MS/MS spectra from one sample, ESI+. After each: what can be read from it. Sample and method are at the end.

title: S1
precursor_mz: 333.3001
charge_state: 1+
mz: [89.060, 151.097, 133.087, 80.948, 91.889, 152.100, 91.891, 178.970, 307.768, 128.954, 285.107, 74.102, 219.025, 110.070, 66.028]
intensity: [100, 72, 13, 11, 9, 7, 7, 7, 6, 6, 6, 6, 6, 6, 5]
annotation: [null, "C6H15O4+", null, null, null, null, null, null, null, null, null, null, null, null, null]
Annotation: Composition C19H41O4+; not identified further. This ion alone may not settle the call. Confidence 0.94. RT = 6.3 min

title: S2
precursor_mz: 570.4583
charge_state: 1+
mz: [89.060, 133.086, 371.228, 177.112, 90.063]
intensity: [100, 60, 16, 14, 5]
annotation: ["C4H9O2+", "C6H13O3+", "C16H35O9+", "C8H17O4+", null]
Annotation: C29H64NO9+; most likely C29H60O9 as [M+NH4]+. No structure assigned. Class: Organooxygen compounds. Confidence 0.96. RT = 6.2 min.
Structure candidates for C29H60O9 [M+NH4]+, most likely first: CCCCCCCCCCCC(C)OCCOCCOCCOCCOCCOCCOCCOCCO 0.26; CCCCCCCCCCCCCOCCOCCOCCOCCOCCOCCOCCOCCO 0.14; CCCCCCCCCCC(CC)OCCOCCOCCOCCOCCOCCOCCOCCO (in silico) 0.04; CCCCCCC(CCCCCC)OCCOCCOCCOCCOCCOCCOCCOCCO (in silico) 0.03; something else 0.53

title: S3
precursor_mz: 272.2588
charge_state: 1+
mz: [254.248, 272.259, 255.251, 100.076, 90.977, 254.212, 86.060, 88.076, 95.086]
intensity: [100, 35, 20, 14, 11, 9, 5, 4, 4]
annotation: ["C16H32NO+ loss of H2O", "precursor", null, "C5H10NO+", null, null, "C4H8NO+", "C4H10NO+", "C7H11+"]
Annotation: C16H34NO2+; most likely C16H33NO2 as [M+H]+. No structure assigned. Confidence 0.79. RT = 4.3 min.
Structure candidates for C16H33NO2 [M+H]+, most likely first: CCCCCCCCCCCCN1CCOC(O)C1 (in silico) 0.11; something else 0.89

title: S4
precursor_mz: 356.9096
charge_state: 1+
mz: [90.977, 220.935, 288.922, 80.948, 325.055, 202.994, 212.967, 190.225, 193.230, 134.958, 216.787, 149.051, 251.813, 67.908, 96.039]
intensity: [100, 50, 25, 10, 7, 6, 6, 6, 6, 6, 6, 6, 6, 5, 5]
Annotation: No annotation. RT = 4.4 min

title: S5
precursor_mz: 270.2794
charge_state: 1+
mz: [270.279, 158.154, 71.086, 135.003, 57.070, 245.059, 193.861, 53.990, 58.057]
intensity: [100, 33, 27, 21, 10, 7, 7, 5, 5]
annotation: ["precursor", "C9H20NO+", "C5H11+", null, "C4H9+", null, null, null, null]
Annotation: C17H36NO+; most likely C17H35NO as [M+H]+. No structure assigned. Confidence 0.94. RT = 6.6 min.
Structure candidates for C17H35NO [M+H]+, most likely first: N,N-bis(2-ethylhexyl)formamide, CCCCC(CC)CN(C=O)CC(CC)CCCC 0.24; N-octylnonanamide, CCCCCCCCNC(=O)CCCCCCCC 0.06; N,N-dioctylformamide, CCCCCCCCN(C=O)CCCCCCCC 0.04; something else 0.66

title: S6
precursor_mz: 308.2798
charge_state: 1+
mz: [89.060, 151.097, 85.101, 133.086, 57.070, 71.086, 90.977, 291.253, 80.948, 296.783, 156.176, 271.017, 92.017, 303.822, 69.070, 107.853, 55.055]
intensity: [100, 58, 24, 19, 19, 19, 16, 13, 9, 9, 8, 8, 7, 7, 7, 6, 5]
annotation: [null, "C6H15O4+", "C6H13+", null, "C4H9+", "C5H11+", null, "C16H35O4+ loss of NH3", null, null, null, null, null, null, "C5H9+", null, "C4H7+"]
Annotation: C16H38NO4+; most likely C16H34O4 as [M+NH4]+. No structure assigned. Class: Organooxygen compounds. Confidence 0.96. RT = 5.4 min.
Structure candidates for C16H34O4 [M+NH4]+, most likely first: 2-[2-(2-decoxyethoxy)ethoxy]ethanol, CCCCCCCCCCOCCOCCOCCO 0.49; 2-[2-[2-(8-methylnonoxy)ethoxy]ethoxy]ethanol, CC(C)CCCCCCCOCCOCCOCCO 0.14; 2-[2-[2-(3-methylnonoxy)ethoxy]ethoxy]ethanol, CCCCCCC(C)CCOCCOCCOCCO 0.06; 2-[2-[2-(7-methylnonoxy)ethoxy]ethoxy]ethanol, CCC(C)CCCCCCOCCOCCOCCO 0.04; something else 0.27

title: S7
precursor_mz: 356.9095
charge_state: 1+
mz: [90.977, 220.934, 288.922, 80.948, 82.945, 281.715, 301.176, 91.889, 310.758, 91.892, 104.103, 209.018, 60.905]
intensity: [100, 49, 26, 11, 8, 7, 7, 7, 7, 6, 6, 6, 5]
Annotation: Not annotated. RT = 4.6 min

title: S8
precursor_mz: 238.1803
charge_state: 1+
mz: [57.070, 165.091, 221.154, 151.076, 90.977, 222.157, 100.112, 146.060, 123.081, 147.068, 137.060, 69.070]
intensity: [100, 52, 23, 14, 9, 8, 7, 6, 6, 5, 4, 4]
annotation: ["C4H9+", "C10H13O2+ loss of C4H11N", "C14H21O2+ loss of NH3", "C9H11O2+ loss of C5H13N", null, null, null, null, "C8H11O+", null, "C8H9O2+", "C5H9+"]
Annotation: Composition C14H24NO2+; not identified further. Confidence 1.00. RT = 5.3 min

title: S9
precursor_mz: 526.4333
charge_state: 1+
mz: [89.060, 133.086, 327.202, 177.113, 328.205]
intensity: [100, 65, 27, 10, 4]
annotation: [null, null, "C14H31O8+", null, null]
Annotation: C27H60NO8+; most likely C27H56O8 as [M+NH4]+. No structure assigned. Class: Organooxygen compounds. Confidence 0.99. RT = 6.2 min.
Structure candidates for C27H56O8 [M+NH4]+, most likely first: CCCCCCCCCCCCCOCCOCCOCCOCCOCCOCCOCCO 0.19; CCCCCCCCCCCC(C)OCCOCCOCCOCCOCCOCCOCCO (in silico) 0.10; something else 0.71

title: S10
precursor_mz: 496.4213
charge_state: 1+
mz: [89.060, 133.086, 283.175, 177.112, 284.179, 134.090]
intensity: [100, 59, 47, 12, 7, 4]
annotation: [null, null, "C12H27O7+", null, null, null]
Annotation: C26H58NO7+; most likely C26H54O7 as [M+NH4]+. No structure assigned. Class: Organooxygen compounds. Confidence 0.92. RT = 6.6 min.
Structure candidates for C26H54O7 [M+NH4]+, most likely first: 3,6,9,12,15,18-Hexaoxadotriacontan-1-ol, CCCCCCCCCCCCCCOCCOCCOCCOCCOCCOCCO 0.30; CCCCCCCCCCCCC(C)OCCOCCOCCOCCOCCOCCO (in silico) 0.07; something else 0.63

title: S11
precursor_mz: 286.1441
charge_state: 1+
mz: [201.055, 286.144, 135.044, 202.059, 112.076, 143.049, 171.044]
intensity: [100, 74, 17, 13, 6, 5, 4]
annotation: ["C12H9O3+ (piece *C(=O)C=CC=Cc1ccc2c(c1)OCO2)", "precursor", "C8H7O2+", null, "C6H10NO+ (piece *C(=O)N1CCCCC1)", "C10H7O+", "C11H7O2+"]
Annotation: Neutral formula C17H19NO3 ([M+H]+); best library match Piperine, SMILES O=C(C=CC=Cc1ccc2c(c1)OCO2)N1CCCCC1. Stereochemistry is not determined. Class: Alkaloids and derivatives. RT = 4.6 min

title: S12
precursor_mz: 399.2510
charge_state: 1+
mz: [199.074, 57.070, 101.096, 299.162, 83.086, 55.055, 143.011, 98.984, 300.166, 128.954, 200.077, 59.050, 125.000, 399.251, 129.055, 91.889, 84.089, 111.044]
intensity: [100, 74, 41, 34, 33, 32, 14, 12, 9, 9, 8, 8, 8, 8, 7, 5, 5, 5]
annotation: ["C6H16O5P+", "C4H9+ (piece *CCCC)", "C6H13O+ (piece *CCOCCCC)", "C12H28O6P+ (piece *OP(=O)(OCCOCCCC)OCCOCCCC)", "C6H11+", "C4H7+", "C2H8O5P+", "H4O4P+", null, null, null, "C3H7O+", "C2H6O4P+", "precursor", "C6H9O3+", null, null, "C6H7O2+"]
Annotation: C18H39O7P, seen as [M+H]+; assigned to Tri(butoxyethyl)phosphate, CCCCOCCOP(=O)(OCCOCCCC)OCCOCCCC. Class: Organic phosphoric acids and derivatives. Confidence 0.95. RT = 5.6 min.
Structure candidates for C18H39O7P [M+H]+, most likely first: Tri(butoxyethyl)phosphate, CCCCOCCOP(=O)(OCCOCCCC)OCCOCCCC 0.95; something else 0.05

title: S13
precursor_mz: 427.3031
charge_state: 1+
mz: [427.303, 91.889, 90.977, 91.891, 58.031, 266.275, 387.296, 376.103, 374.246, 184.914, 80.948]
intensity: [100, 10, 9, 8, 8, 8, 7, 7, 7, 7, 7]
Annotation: Unassigned. RT = 6.2 min

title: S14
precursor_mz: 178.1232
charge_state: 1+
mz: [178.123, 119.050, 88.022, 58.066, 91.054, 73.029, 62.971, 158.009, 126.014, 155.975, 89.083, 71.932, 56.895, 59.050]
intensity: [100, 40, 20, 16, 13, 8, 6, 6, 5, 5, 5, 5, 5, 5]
annotation: ["precursor", "C8H7O+ loss of C3H9N", null, "C3H8N+", "C7H7+ loss of C4H9NO", null, null, null, null, null, null, null, null, "C3H7O+"]
Annotation: Composition C11H16NO+; not identified further. Confidence 1.00. RT = 4.5 min.
Structure candidates for C11H16NO [M]+, most likely first: trimethyl(phenacyl)azanium, C[N+](C)(C)CC(=O)c1ccccc1 0.22; (2-formylphenyl)methyl-trimethylazanium, C[N+](C)(C)Cc1ccccc1C=O 0.14; (3-formylphenyl)methyl-trimethylazanium, C[N+](C)(C)Cc1cccc(C=O)c1 0.10; (4-formylphenyl)methyl-trimethylazanium, C[N+](C)(C)Cc1ccc(C=O)cc1 0.03; something else 0.51

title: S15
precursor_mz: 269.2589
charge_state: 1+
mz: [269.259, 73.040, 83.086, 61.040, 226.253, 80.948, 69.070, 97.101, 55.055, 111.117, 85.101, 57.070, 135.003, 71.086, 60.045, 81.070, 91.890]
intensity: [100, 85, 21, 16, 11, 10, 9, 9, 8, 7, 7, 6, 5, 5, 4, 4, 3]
annotation: ["precursor", "C2H5N2O+", "C6H11+", null, "C15H32N+ loss of HNCO", null, "C5H9+", "C7H13+", "C4H7+", "C8H15+", "C6H13+", "C4H9+", null, "C5H11+", "C2H6NO+", "C6H9+", null]
Annotation: C16H33N2O+; most likely C16H32N2O as [M+H]+. No structure assigned. Confidence 0.81. RT = 4.7 min

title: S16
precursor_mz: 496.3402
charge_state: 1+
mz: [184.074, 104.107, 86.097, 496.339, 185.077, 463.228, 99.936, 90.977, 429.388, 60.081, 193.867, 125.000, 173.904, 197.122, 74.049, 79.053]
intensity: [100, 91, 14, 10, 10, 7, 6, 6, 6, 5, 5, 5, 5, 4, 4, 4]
annotation: ["C5H15NO4P+", "C5H14NO+", "C5H12N+", "precursor", null, null, null, null, null, "C3H10N+", null, "C2H6O4P+", null, null, null, null]
Annotation: lysophosphatidylcholine; LPC 16:0; C24H50NO7P; [M+H]+. RT = 5.3 min

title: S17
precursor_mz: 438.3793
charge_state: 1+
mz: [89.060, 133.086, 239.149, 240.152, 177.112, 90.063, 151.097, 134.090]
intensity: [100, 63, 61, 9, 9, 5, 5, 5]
annotation: [null, null, "C10H23O6+", null, null, null, "C6H15O4+", null]
Annotation: C23H52NO6+; most likely C23H48O6 as [M+NH4]+. No structure assigned. Class: Organooxygen compounds. Confidence 0.90. RT = 6.2 min.
Structure candidates for C23H48O6 [M+NH4]+, most likely first: 2-[2-[2-[2-(2-tridecoxyethoxy)ethoxy]ethoxy]ethoxy]ethanol, CCCCCCCCCCCCCOCCOCCOCCOCCOCCO 0.13; CCCCCCCCCCCC(C)OCCOCCOCCOCCOCCO (in silico) 0.08; CCCCCCCC(CCCCC)OCCOCCOCCOCCOCCO 0.03; something else 0.76

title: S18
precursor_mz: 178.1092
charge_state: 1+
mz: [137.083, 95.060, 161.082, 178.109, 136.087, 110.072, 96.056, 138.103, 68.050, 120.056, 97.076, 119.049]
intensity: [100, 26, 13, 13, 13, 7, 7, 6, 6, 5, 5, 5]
annotation: ["C6H9N4+ loss of C2H3N", "C5H7N2+ loss of C3H5N3", "C8H9N4+ loss of NH3", "precursor", "C7H10N3+ loss of CH2N2", "C5H8N3+ loss of C3H4N2", "C4H6N3+ loss of C4H6N2", "C7H12N3+ loss of CN2", "C4H6N+", "C6H6N3+ loss of C2H6N2", "C5H9N2+ loss of C3H3N3", null]
Annotation: Composition C8H12N5+; not identified further. Confidence 1.00. RT = 7.1 min

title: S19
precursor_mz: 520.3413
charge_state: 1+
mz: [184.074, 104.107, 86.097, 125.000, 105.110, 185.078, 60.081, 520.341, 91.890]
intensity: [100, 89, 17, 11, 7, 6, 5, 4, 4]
annotation: ["C5H15NO4P+", "C5H14NO+", "C5H12N+", "C2H6O4P+", null, null, "C3H10N+", "precursor", null]
Annotation: lysophosphatidylcholine; LPC 18:2; C26H50NO7P; [M+H]+. The chain is known only by its carbons and double bonds. RT = 5.1 min

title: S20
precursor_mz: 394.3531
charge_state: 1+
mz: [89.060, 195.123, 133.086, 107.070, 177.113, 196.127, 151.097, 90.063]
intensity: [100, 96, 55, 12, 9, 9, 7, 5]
annotation: [null, "C8H19O5+", null, "C4H11O3+", null, null, "C6H15O4+", null]
Annotation: C21H48NO5+; most likely C21H44O5 as [M+NH4]+. No structure assigned. Class: Organooxygen compounds. Confidence 0.98. RT = 6.3 min.
Structure candidates for C21H44O5 [M+NH4]+, most likely first: 2-[2-[2-(2-tridecoxyethoxy)ethoxy]ethoxy]ethanol, CCCCCCCCCCCCCOCCOCCOCCOCCO 0.13; 2-[2-[2-(2-tridecan-7-yloxyethoxy)ethoxy]ethoxy]ethanol, CCCCCCC(CCCCCC)OCCOCCOCCOCCO 0.06; CCCCCCCCCCCC(C)OCCOCCOCCOCCO (in silico) 0.04; something else 0.77

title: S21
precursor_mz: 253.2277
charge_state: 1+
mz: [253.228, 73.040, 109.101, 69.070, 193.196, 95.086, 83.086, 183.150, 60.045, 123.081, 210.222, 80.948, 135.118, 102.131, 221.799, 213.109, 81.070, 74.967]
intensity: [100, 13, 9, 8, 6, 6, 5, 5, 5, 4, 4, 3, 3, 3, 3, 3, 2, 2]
annotation: ["precursor", "C2H5N2O+", "C8H13+", "C5H9+", "C14H25+ loss of CH4N2O", "C7H11+", "C6H11+", "C10H19N2O+ loss of C5H10", "C2H6NO+", "C8H11O+", "C14H28N+ loss of HNCO", null, "C10H15+", null, null, null, "C6H9+", null]
Annotation: Composition C15H29N2O+; not identified further. Confidence 0.97. RT = 4.9 min

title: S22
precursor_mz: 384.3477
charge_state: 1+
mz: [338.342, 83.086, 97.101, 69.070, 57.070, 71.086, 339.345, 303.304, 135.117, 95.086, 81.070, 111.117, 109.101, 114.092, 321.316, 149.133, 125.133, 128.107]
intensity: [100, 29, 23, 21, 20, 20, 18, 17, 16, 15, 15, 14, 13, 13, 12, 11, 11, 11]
annotation: ["C22H44NO+ loss of CH2O2", "C6H11+", "C7H13+", "C5H9+", "C4H9+", "C5H11+", null, "C22H39+ loss of CH7NO3", "C10H15+", "C7H11+", "C6H9+", "C8H15+", "C8H13+", "C6H12NO+", "C22H41O+ loss of CH5NO2", "C11H17+", "C9H17+", "C7H14NO+"]
Annotation: C23H46NO3+; most likely C23H45NO3 as [M+H]+. No structure assigned. Confidence 0.93. RT = 7.0 min.
Structure candidates for C23H45NO3 [M+H]+, most likely first: 23-amino-23-oxotricosanoic acid, NC(=O)CCCCCCCCCCCCCCCCCCCCCC(=O)O 0.14; something else 0.86

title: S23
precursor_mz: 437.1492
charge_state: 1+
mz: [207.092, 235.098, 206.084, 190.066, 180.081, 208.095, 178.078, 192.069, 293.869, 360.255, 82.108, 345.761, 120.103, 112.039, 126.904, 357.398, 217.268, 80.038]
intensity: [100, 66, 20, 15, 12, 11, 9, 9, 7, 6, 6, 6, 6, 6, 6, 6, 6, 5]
annotation: ["C14H11N2+", "C14H11N4+", "C14H10N2+•", "C14H8N+", "C13H10N+", null, null, null, null, null, null, null, null, null, null, null, null, null]
Annotation: Tentative: Losartan carboxylic acid (C22H21ClN6O2, [M+H]+), CCCCc1nc(Cl)c(C(=O)O)n1Cc1ccc(-c2ccccc2-c2nn[nH]n2)cc1, or a close isomer. Compound class: Benzenoids / Benzene and substituted derivatives. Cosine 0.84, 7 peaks. RT = 4.3 min

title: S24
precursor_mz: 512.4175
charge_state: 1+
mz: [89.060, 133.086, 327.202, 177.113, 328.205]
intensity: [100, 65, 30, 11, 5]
annotation: ["C4H9O2+", "C6H13O3+", "C14H31O8+", "C8H17O4+", null]
Annotation: C26H58NO8+; most likely C26H54O8 as [M+NH4]+. No structure assigned. Class: Organooxygen compounds. Confidence 0.95. RT = 5.9 min.
Structure candidates for C26H54O8 [M+NH4]+, most likely first: Dodecylheptaglycol, CCCCCCCCCCCCOCCOCCOCCOCCOCCOCCOCCO 0.30; CCCCCCCCCCC(C)OCCOCCOCCOCCOCCOCCOCCO (in silico) 0.05; something else 0.65

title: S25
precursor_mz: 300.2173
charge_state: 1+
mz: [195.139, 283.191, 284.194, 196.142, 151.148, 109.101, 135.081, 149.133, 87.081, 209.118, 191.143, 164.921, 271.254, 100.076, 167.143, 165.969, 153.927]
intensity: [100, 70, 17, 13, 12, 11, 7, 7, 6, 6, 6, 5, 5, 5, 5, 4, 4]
annotation: ["C12H19O2+", "C16H27O4+ loss of NH3", null, null, "C11H19+", "C8H13+", "C9H11O+", "C11H17+", "C5H11O+", null, "C13H19O+", null, null, null, "C11H19O+", null, null]
Annotation: Composition C16H30NO4+; not identified further. Confidence 1.00. RT = 5.2 min

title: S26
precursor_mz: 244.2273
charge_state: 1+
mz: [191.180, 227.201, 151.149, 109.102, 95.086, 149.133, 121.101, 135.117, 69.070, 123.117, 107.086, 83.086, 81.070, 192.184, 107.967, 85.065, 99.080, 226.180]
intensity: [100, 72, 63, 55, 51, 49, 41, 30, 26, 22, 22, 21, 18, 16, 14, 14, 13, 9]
annotation: ["C14H23+ loss of 2 H2O + NH3", "C14H27O2+ loss of NH3", "C11H19+ loss of C3H11NO2", "C8H13+", "C7H11+", "C11H17+ loss of C3H13NO2", "C9H13+", null, "C5H9+", "C9H15+", "C8H11+", "C6H11+", "C6H9+", null, null, "C5H9O+", "C6H11O+", null]
Annotation: Composition C14H30NO2+; not identified further. Confidence 1.00. RT = 4.8 min

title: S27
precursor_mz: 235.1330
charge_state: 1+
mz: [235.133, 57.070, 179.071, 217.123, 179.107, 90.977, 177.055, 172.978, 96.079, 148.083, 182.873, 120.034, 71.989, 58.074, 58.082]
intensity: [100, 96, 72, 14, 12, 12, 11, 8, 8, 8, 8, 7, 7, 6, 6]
annotation: ["precursor", "C4H9+", "C10H11O3+ loss of C4H8", "C14H17O2+ loss of H2O", "C11H15O2+ loss of C3H4O", null, "C10H9O3+ loss of C4H10", null, null, null, null, null, null, null, null]
Annotation: C14H19O3+; most likely C14H18O3 as [M+H]+. No structure assigned. Confidence 0.93. RT = 4.6 min.
Structure candidates for C14H18O3 [M+H]+, most likely first: 7-tert-butyl-5,8-dihydroxy-3,4-dihydro-2H-naphthalen-1-one, CC(C)(C)c1cc(O)c2c(c1O)C(=O)CCC2 0.09; 1-(3-acetyl-5-tert-butyl-2-hydroxyphenyl)ethanone, CC(=O)c1cc(C(C)(C)C)cc(C(C)=O)c1O 0.04; CC(C)(C)c1cc(C(=O)O)c(O)c2c1CCC2 0.04; something else 0.83

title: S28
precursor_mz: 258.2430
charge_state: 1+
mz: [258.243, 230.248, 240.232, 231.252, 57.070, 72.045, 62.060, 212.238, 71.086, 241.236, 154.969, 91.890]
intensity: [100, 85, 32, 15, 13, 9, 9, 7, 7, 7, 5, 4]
annotation: ["precursor", "C14H32NO+ loss of CO", "C15H30NO+ loss of H2O", null, "C4H9+", "C3H6NO+", "C2H8NO+", "C14H30N+ loss of CH2O2", "C5H11+", null, null, null]
Annotation: C15H32NO2+; most likely C15H31NO2 as [M+H]+. No structure assigned. Class: Carboxylic acids and derivatives. Confidence 0.92. RT = 5.4 min.
Structure candidates for C15H31NO2 [M+H]+, most likely first: CCCCCCCCCCCCN(C=O)CCO (in silico) 0.20; something else 0.80

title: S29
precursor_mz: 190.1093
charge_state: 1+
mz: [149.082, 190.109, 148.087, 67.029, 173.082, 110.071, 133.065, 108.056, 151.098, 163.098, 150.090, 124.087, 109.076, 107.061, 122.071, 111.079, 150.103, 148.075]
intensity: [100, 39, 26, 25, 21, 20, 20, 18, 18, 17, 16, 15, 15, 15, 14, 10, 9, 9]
annotation: ["C7H9N4+ loss of C2H3N", "precursor", "C8H10N3+ loss of CH2N2", "C3H3N2+", "C9H9N4+ loss of NH3", "C5H8N3+ loss of C4H4N2", null, "C5H6N3+ loss of C4H6N2", "C7H11N4+ loss of C2HN", "C8H11N4+ loss of HCN", "C7H10N4+•", "C6H10N3+ loss of C3H2N2", "C6H9N2+ loss of C3H3N3", "C6H7N2+ loss of C3H5N3", "C6H8N3+ loss of C3H4N2", null, "C8H12N3+ loss of CN2", null]
Annotation: Composition C9H12N5+; not identified further. Confidence 0.99. RT = 7.1 min
